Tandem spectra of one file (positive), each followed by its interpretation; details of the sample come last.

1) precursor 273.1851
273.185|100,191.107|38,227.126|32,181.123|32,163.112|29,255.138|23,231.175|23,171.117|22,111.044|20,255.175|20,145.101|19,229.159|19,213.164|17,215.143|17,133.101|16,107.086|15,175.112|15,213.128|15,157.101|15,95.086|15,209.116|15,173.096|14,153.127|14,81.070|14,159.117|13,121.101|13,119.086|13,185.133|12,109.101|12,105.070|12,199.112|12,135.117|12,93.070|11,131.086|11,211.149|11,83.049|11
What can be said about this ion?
Composition C18H25O2+; not identified further. tR 9.3 min.
Fragment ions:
273.185 C18H25O2+ precursor
255.175 C18H23O+ (H2O lost)
231.175 C16H23O+ (C2H2O lost)
229.159 C16H21O+ (C2H4O lost)
215.143 C15H19O+ (C3H6O lost)
213.164 C16H21+ (C2H4O2 lost)
213.128 C15H17O+ (C3H8O lost)
211.149 C16H19+ (C2H6O2 lost)
199.112 C14H15O+ (C4H10O lost)
191.107 C12H15O2+ (C6H10 lost)
185.133 C14H17+ (C4H8O2 lost)
181.123 C11H17O2+ (C7H8 lost)
175.112 C12H15O+ (C6H10O lost)
173.096 C12H13O+
171.117 C13H15+
163.112 C11H15O+
159.117 C12H15+
157.101 C12H13+
153.127 C10H17O+
145.101 C11H13+
135.117 C10H15+
133.101 C10H13+
131.086 C10H11+
121.101 C9H13+
119.086 C9H11+
111.044 C6H7O2+
109.101 C8H13+
107.086 C8H11+
105.070 C8H9+
95.086 C7H11+
93.070 C7H9+
83.049 C5H7O+
81.070 C6H9+

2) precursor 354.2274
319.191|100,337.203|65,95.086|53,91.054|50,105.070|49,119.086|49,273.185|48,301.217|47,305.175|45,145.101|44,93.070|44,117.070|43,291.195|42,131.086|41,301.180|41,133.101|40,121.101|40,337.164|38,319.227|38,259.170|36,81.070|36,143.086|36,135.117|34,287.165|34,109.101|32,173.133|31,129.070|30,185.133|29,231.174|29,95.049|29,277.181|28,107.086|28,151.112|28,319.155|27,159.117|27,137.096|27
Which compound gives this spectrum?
C19H32NO5+; most likely C19H28O5 as [M+NH4]+. No structure assigned. tR 9.4 min.
Fragment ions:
319.191 C19H27O4+ (H2O + NH3 lost)
305.175 C18H25O4+ (CH7NO lost)
301.180 C19H25O3+ (2 H2O + NH3 lost)
291.195 C18H27O3+ (CH5NO2 lost)
287.165 C18H23O3+ (CH9NO2 lost)
277.181 C17H25O3+ (C2H7NO2 lost)
273.185 C18H25O2+ (CH7NO3 lost)
259.170 C17H23O2+ (C2H9NO3 lost)
231.174 C16H23O+
185.133 C14H17+
173.133 C13H17+
159.117 C12H15+
151.112 C10H15O+
145.101 C11H13+
143.086 C11H11+
137.096 C9H13O+
135.117 C10H15+
133.101 C10H13+
131.086 C10H11+
129.070 C10H9+
121.101 C9H13+
119.086 C9H11+
117.070 C9H9+
109.101 C8H13+
107.086 C8H11+
105.070 C8H9+
95.086 C7H11+
95.049 C6H7O+
93.070 C7H9+
91.054 C7H7+
81.070 C6H9+

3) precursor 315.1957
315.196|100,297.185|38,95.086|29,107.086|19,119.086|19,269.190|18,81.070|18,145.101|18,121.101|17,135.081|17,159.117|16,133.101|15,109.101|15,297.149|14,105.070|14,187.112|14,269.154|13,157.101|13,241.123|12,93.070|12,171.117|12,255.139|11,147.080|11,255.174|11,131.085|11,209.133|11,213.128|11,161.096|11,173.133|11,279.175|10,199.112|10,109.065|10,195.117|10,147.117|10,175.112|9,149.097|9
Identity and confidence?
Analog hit: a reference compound | C=C1CCC2C(C)(C(=O)O)CCCC2(C)C1CCC(=CCO)CO | [M+H-H2O]+ | delta -4.0313 | -H4. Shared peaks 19, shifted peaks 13. That gives C20H27O3+. The link is tentative. tR 9.6 min.
Fragment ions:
315.196 C20H27O3+ precursor
297.185 C20H25O2+ (H2O lost)
279.175 C20H23O+ (2 H2O lost)
269.190 C19H25O+ (CH2O2 lost)
209.133 C16H17+
195.117 C15H15+
187.112 C13H15O+
173.133 C13H17+
171.117 C13H15+
161.096 C11H13O+
159.117 C12H15+
157.101 C12H13+
147.117 C11H15+
147.080 C10H11O+
145.101 C11H13+
135.081 C9H11O+
133.101 C10H13+
131.085 C10H11+
121.101 C9H13+
119.086 C9H11+
109.101 C8H13+
107.086 C8H11+
105.070 C8H9+
95.086 C7H11+
93.070 C7H9+
81.070 C6H9+

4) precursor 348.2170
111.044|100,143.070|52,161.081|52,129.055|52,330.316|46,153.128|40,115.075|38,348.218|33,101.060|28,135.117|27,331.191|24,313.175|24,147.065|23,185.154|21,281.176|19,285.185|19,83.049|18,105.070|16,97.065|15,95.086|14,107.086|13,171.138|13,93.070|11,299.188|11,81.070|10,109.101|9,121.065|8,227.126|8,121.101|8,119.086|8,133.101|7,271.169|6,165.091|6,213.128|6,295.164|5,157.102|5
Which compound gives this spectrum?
Composition C20H30NO4+; not identified further. tR 9.8 min.
Fragment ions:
348.218 C20H30NO4+ precursor
331.191 C20H27O4+ (NH3 lost)
299.188 C19H25NO2+•
285.185 C19H25O2+ (CH5NO2 lost)
281.176 C16H25O4+ (C4H5N lost)
271.169 C18H23O2+ (C2H7NO2 lost)
213.128 C15H17O+
185.154 C11H21O2+
171.138 C10H19O2+
165.091 C10H13O2+
161.081 C7H13O4+
157.102 C12H13+
153.128 C10H17O+
147.065 C6H11O4+
143.070 C7H11O3+
135.117 C10H15+
133.101 C10H13+
129.055 C6H9O3+
121.101 C9H13+
121.065 C8H9O+
119.086 C9H11+
115.075 C6H11O2+
111.044 C6H7O2+
109.101 C8H13+
107.086 C8H11+
105.070 C8H9+
101.060 C5H9O2+
97.065 C6H9O+
95.086 C7H11+
93.070 C7H9+
83.049 C5H7O+
81.070 C6H9+

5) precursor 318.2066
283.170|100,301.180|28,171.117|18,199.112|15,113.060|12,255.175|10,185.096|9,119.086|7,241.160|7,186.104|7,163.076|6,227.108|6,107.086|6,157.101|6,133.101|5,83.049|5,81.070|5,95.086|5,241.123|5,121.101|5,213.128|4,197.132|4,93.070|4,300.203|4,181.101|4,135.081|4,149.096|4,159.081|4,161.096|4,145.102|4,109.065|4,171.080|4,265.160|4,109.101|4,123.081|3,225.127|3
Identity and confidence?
Composition C19H28NO3+; not identified further. tR 9.8 min.
Fragment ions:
301.180 C19H25O3+ (NH3 lost)
283.170 C19H23O2+ (H2O + NH3 lost)
255.175 C18H23O+ (CH5NO2 lost)
241.160 C17H21O+ (C2H7NO2 lost)
241.123 C16H17O2+ (C3H11NO lost)
213.128 C15H17O+
199.112 C14H15O+
197.132 C15H17+
185.096 C13H13O+
171.117 C13H15+
163.076 C10H11O2+
157.101 C12H13+
135.081 C9H11O+
133.101 C10H13+
121.101 C9H13+
119.086 C9H11+
113.060 C6H9O2+
107.086 C8H11+
95.086 C7H11+
93.070 C7H9+
83.049 C5H7O+
81.070 C6H9+

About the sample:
Source given for the study: environmental samples
Acquired on: Q Exactive
Preparation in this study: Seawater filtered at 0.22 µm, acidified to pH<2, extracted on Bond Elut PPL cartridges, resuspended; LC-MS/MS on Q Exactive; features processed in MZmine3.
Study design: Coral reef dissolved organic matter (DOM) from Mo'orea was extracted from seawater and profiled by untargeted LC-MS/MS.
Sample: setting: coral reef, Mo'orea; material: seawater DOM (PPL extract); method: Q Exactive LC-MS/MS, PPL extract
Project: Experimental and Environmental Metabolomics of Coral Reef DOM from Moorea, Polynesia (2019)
